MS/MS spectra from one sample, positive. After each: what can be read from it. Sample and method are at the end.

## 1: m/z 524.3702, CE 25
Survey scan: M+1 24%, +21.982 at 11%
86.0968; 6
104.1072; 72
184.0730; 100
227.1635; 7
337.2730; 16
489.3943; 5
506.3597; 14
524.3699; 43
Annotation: LPC 18:0, C26H54NO7P, [M+H]+; lysophosphatidylcholine by its class-specific fragments. Retention time: 410 s.
Peak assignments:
  524.3699 = C26H55NO7P+ (precursor)
  506.3597 = C26H53NO6P+ loss of H2O
  184.0730 = C5H15NO4P+
  104.1072 = C5H14NO+
  86.0968 = C5H12N+

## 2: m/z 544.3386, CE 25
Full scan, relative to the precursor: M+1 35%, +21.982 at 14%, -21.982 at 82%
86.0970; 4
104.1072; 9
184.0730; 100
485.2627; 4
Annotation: [M+H]+ of LPC 20:4, C28H50NO7P (rule-based lipid annotation). Double-bond position and branching are not determined. Retention time: 411 s.
Peak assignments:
  184.0730 = C5H15NO4P+
  104.1072 = C5H14NO+
  86.0970 = C5H12N+

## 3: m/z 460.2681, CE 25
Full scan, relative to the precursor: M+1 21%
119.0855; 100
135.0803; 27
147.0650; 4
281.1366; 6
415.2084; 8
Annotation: Unassigned. Retention time: 411 s.

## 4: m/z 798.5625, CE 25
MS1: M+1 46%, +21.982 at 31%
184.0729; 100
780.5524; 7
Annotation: Lipid PC 36:4;O (C44H80NO9P, [M+H]+); chains and positions are not fixed. (p = 0.98). Retention time: 411 s.
Peak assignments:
  780.5524 = C44H79NO8P+ loss of H2O
  184.0729 = C5H15NO4P+

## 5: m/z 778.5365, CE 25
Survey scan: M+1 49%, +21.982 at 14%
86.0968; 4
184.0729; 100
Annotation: C44H77NO8P+; most likely C44H76NO8P as [M+H]+. No structure assigned. Class: Glycerophospholipids. (p = 0.97). Retention time: 411 s.
Peak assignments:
  184.0729 = C5H15NO4P+
  86.0968 = C5H12N+

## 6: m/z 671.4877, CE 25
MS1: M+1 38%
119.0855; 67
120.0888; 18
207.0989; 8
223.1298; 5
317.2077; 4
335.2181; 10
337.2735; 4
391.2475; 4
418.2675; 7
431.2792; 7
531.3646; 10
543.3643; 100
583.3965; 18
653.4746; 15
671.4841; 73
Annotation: Unassigned. Retention time: 411 s.

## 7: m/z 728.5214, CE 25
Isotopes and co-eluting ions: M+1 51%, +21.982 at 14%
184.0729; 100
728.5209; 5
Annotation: Lipid PC 32:3 (C40H74NO8P, [M+H]+); chains and positions are not fixed. (p = 0.97). Retention time: 411 s.
Peak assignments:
  728.5209 = C40H75NO8P+ (precursor)
  184.0729 = C5H15NO4P+

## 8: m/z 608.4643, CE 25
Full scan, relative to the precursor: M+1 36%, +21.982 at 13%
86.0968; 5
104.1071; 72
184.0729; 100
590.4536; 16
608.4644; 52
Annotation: Lipid: LPC 24:0 (C32H66NO7P, [M+H]+). Retention time: 412 s.
Peak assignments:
  608.4644 = C32H67NO7P+ (precursor)
  590.4536 = C32H65NO6P+ loss of H2O
  184.0729 = C5H15NO4P+
  104.1071 = C5H14NO+
  86.0968 = C5H12N+

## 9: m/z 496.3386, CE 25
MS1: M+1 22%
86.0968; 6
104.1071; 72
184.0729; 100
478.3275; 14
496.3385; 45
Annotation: Fragments are those of a lysophosphatidylcholine. Mass fits LPC 16:0, C24H50NO7P, as [M+H]+. Retention time: 412 s.
Peak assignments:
  496.3385 = C24H51NO7P+ (precursor)
  184.0729 = C5H15NO4P+
  104.1071 = C5H14NO+
  86.0968 = C5H12N+

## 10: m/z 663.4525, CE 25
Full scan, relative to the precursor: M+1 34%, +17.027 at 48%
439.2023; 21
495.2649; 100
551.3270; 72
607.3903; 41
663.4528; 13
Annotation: Putatively Tris(2,4-di-tert-butylphenyl)phosphate (C42H63O4P, [M+H]+): CC(C)(C)c1cc(C(C)(C)C)ccc1OP(=O)(Oc1ccc(C(C)(C)C)cc1C(C)(C)C)Oc1ccc(C(C)(C)C)cc1C(C)(C)C A positional isomer or stereoisomer could give the same spectrum. (Organic acids and derivatives > Organic phosphoric acids and derivatives). Retention time: 413 s.
Peak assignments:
  663.4528 = C42H64O4P+ (precursor)
  607.3903 = C38H56O4P+ loss of C4H8
  551.3270 = C34H48O4P+ loss of C8H16
  495.2649 = C30H40O4P+ loss of C12H24
  439.2023 = C26H32O4P+

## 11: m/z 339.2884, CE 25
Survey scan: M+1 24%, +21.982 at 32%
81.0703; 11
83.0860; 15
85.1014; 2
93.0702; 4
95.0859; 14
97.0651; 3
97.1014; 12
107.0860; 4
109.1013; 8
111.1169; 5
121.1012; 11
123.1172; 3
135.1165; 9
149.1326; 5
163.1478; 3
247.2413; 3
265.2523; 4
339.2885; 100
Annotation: Composition C21H39O3+; not identified further. (p = 1.00). Retention time: 415 s.
Peak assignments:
  339.2885 = C21H39O3+ (precursor)
  265.2523 = C18H33O+ loss of C3H6O2
  163.1478 = C12H19+ loss of C9H20O3
  149.1326 = C11H17+ loss of C10H22O3
  135.1165 = C10H15+
  123.1172 = C9H15+
  121.1012 = C9H13+
  111.1169 = C8H15+
  109.1013 = C8H13+
  107.0860 = C8H11+
  97.1014 = C7H13+
  97.0651 = C6H9O+
  95.0859 = C7H11+
  93.0702 = C7H9+
  85.1014 = C6H13+
  83.0860 = C6H11+
  81.0703 = C6H9+

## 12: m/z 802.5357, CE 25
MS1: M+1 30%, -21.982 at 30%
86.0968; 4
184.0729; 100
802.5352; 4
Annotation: Lipid: PC 38:8 (C46H76NO8P, [M+H]+). Retention time: 415 s.
Peak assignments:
  802.5352 = C46H77NO8P+ (precursor)
  184.0729 = C5H15NO4P+
  86.0968 = C5H12N+

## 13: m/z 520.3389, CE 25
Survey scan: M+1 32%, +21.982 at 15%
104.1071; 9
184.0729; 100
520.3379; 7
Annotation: Level 3: LPC 18:2 | C26H50NO7P | [M+H]+. Retention time: 416 s.
Peak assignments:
  520.3379 = C26H51NO7P+ (precursor)
  184.0729 = C5H15NO4P+
  104.1071 = C5H14NO+

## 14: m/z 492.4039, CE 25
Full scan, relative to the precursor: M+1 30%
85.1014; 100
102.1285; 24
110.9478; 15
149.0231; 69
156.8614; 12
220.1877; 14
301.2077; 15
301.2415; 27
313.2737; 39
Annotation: Composition C30H54NO4+; not identified further. (p = 0.98). Retention time: 416 s.
Peak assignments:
  313.2737 = C19H37O3+ loss of C11H17NO
  301.2415 = C20H31NO+•
  149.0231 = C8H5O3+
  85.1014 = C6H13+

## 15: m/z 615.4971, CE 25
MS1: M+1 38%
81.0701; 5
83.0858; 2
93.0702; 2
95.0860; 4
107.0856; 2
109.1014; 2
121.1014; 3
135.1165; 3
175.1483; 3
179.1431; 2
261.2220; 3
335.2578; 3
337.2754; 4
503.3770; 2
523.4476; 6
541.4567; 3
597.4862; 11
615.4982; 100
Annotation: C39H67O5+; most likely C39H66O5 as [M+H]+. No structure assigned. Class: Glycerolipids. (p = 0.92). Retention time: 416 s.
Peak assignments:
  615.4982 = C39H67O5+ (precursor)
  597.4862 = C39H65O4+ loss of H2O
  337.2754 = C21H37O3+
  335.2578 = C21H35O3+
  261.2220 = C18H29O+
  179.1431 = C12H19O+
  175.1483 = C13H19+
  135.1165 = C10H15+
  121.1014 = C9H13+
  109.1014 = C8H13+
  107.0856 = C8H11+
  95.0860 = C7H11+
  93.0702 = C7H9+
  83.0858 = C6H11+
  81.0701 = C6H9+

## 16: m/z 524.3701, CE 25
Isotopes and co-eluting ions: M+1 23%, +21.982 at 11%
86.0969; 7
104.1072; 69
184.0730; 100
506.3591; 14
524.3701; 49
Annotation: Lipid: LPC 18:0 (C26H54NO7P, [M+H]+). Branching and the place of the chain on the backbone are not determined. Retention time: 416 s.
Peak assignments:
  524.3701 = C26H55NO7P+ (precursor)
  506.3591 = C26H53NO6P+ loss of H2O
  184.0730 = C5H15NO4P+
  104.1072 = C5H14NO+
  86.0969 = C5H12N+

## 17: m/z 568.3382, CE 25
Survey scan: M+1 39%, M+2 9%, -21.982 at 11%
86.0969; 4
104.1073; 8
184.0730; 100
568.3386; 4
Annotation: Level 3: LPC 22:6 | C30H50NO7P | [M+H]+. Retention time: 417 s.
Peak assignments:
  568.3386 = C30H51NO7P+ (precursor)
  184.0730 = C5H15NO4P+
  104.1073 = C5H14NO+
  86.0969 = C5H12N+

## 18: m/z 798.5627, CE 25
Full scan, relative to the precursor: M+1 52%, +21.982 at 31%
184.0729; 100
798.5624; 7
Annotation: Lipid PC 36:4;O (C44H80NO9P, [M+H]+); chains and positions are not fixed. (p = 0.98). Retention time: 418 s.
Peak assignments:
  798.5624 = C44H81NO9P+ (precursor)
  184.0729 = C5H15NO4P+

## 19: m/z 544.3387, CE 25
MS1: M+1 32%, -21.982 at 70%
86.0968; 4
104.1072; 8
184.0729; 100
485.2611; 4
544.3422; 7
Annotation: Lipid: LPC 20:4 (C28H50NO7P, [M+H]+). The chain is known only by its carbons and double bonds. Retention time: 418 s.
Peak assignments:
  544.3422 = C28H51NO7P+ (precursor)
  184.0729 = C5H15NO4P+
  104.1072 = C5H14NO+
  86.0968 = C5H12N+

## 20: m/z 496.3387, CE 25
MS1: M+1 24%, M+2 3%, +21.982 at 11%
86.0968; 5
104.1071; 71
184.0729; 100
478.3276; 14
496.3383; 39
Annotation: Fragments are those of a lysophosphatidylcholine. Mass fits LPC 16:0, C24H50NO7P, as [M+H]+. Retention time: 419 s.
Peak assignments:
  496.3383 = C24H51NO7P+ (precursor)
  184.0729 = C5H15NO4P+
  104.1071 = C5H14NO+
  86.0968 = C5H12N+

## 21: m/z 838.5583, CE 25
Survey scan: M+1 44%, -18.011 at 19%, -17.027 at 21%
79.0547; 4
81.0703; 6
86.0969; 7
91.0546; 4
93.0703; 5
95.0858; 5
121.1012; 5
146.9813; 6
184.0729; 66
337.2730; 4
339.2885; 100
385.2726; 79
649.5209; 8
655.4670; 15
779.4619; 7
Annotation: C46H81NO10P+; most likely C46H80NO10P as [M+H]+. No structure assigned. (p = 0.93). Retention time: 420 s.
Peak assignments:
  649.5209 = C43H69O4+ loss of C3H12NO6P
  339.2885 = C21H39O3+
  337.2730 = C21H37O3+
  184.0729 = C5H15NO4P+
  121.1012 = C9H13+
  95.0858 = C7H11+
  93.0703 = C7H9+
  91.0546 = C7H7+
  86.0969 = C5H12N+
  81.0703 = C6H9+
  79.0547 = C6H7+

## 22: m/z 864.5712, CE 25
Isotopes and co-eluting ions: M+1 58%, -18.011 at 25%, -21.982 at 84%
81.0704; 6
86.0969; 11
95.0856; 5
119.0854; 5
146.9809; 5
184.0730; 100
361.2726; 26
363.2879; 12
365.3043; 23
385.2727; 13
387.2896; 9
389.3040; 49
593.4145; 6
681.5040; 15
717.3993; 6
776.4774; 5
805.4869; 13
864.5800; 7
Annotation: C48H83NO10P+; most likely C48H82NO10P as [M+H]+. No structure assigned. Class: Glycerophospholipids. (p = 0.93). Retention time: 420 s.
Peak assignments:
  864.5800 = C48H83NO10P+ (precursor)
  389.3040 = C25H41O3+
  387.2896 = C25H39O3+
  365.3043 = C23H41O3+
  184.0730 = C5H15NO4P+
  119.0854 = C9H11+
  95.0856 = C7H11+
  86.0969 = C5H12N+
  81.0704 = C6H9+

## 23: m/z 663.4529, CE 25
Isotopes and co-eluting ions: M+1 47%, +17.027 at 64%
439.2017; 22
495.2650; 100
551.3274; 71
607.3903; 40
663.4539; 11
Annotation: C42H63O4P, seen as [M+H]+. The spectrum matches Tris(2,4-di-tert-butylphenyl)phosphate, CC(C)(C)c1ccc(OP(=O)(Oc2ccc(C(C)(C)C)cc2C(C)(C)C)Oc2ccc(C(C)(C)C)cc2C(C)(C)C)c(C(C)(C)C)c1 (MSI level 2). (Organic acids and derivatives > Organic phosphoric acids and derivatives). Retention time: 421 s.
Peak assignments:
  663.4539 = C42H64O4P+ (precursor)
  607.3903 = C38H56O4P+ loss of C4H8
  551.3274 = C34H48O4P+ loss of C8H16
  495.2650 = C30H40O4P+ loss of C12H24

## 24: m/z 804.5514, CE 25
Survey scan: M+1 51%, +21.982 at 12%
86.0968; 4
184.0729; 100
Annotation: C46H79NO8P+; most likely C46H78NO8P as [M+H]+. No structure assigned. (p = 0.98). Retention time: 422 s.
Peak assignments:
  184.0729 = C5H15NO4P+
  86.0968 = C5H12N+

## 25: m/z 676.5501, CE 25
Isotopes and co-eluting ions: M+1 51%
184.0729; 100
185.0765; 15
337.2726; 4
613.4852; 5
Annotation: Not annotated. Retention time: 422 s.

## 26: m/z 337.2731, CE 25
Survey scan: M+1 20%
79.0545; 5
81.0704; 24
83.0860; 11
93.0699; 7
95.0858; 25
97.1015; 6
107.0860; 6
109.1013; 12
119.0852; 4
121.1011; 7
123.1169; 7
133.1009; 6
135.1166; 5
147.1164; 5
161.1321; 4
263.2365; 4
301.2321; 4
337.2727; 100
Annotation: Composition C21H37O3+; not identified further. May be an in-source fragment. (p = 1.00). Retention time: 423 s.
Peak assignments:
  337.2727 = C21H37O3+ (precursor)
  263.2365 = C18H31O+ loss of C3H6O2
  161.1321 = C12H17+ loss of C9H20O3
  147.1164 = C11H15+ loss of C10H22O3
  135.1166 = C10H15+
  133.1009 = C10H13+
  123.1169 = C9H15+
  121.1011 = C9H13+
  119.0852 = C9H11+
  109.1013 = C8H13+
  107.0860 = C8H11+
  97.1015 = C7H13+
  95.0858 = C7H11+
  93.0699 = C7H9+
  83.0860 = C6H11+
  81.0704 = C6H9+
  79.0545 = C6H7+

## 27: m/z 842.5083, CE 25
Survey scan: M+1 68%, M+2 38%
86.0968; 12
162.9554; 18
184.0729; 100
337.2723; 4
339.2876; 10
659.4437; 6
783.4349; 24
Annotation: Lipid PC 38:7 (C46H78NO8P, [M+K]+); chains and positions are not fixed. This ion alone may not settle the call. (p = 0.92). Retention time: 423 s.
Peak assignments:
  783.4349 = C43H69KO8P+ loss of C3H9N
  162.9554 = C2H5KO4P+
  86.0968 = C5H12N+

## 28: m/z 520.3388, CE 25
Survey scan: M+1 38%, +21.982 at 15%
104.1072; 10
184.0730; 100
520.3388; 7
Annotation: Lipid: LPC 18:2 (C26H50NO7P, [M+H]+). The chain is known only by its carbons and double bonds. Retention time: 423 s.
Peak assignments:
  520.3388 = C26H51NO7P+ (precursor)
  184.0730 = C5H15NO4P+
  104.1072 = C5H14NO+

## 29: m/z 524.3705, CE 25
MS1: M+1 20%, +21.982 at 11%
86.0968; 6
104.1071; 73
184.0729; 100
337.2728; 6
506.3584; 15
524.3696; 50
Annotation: LPC 18:0, C26H54NO7P, [M+H]+; lysophosphatidylcholine by its class-specific fragments. Branching and the place of the chain on the backbone are not determined. Retention time: 424 s.
Peak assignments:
  524.3696 = C26H55NO7P+ (precursor)
  184.0729 = C5H15NO4P+
  104.1071 = C5H14NO+
  86.0968 = C5H12N+

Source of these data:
Species: Mus musculus
Mass spectrometer: Thermo Q Exactive Plus Orbitrap
Study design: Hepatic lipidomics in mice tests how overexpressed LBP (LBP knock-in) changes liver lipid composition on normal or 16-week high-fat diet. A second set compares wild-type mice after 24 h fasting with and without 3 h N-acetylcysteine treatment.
Sample: material: liver; treatment: 24 h fasting, no NAC; genotype: wild type; method: positive mode, reversed phase C18; chromatography: Reversed phase; ACQUITY UPLC CSH C18 (100 x 2.1mm,1.7um)
Title: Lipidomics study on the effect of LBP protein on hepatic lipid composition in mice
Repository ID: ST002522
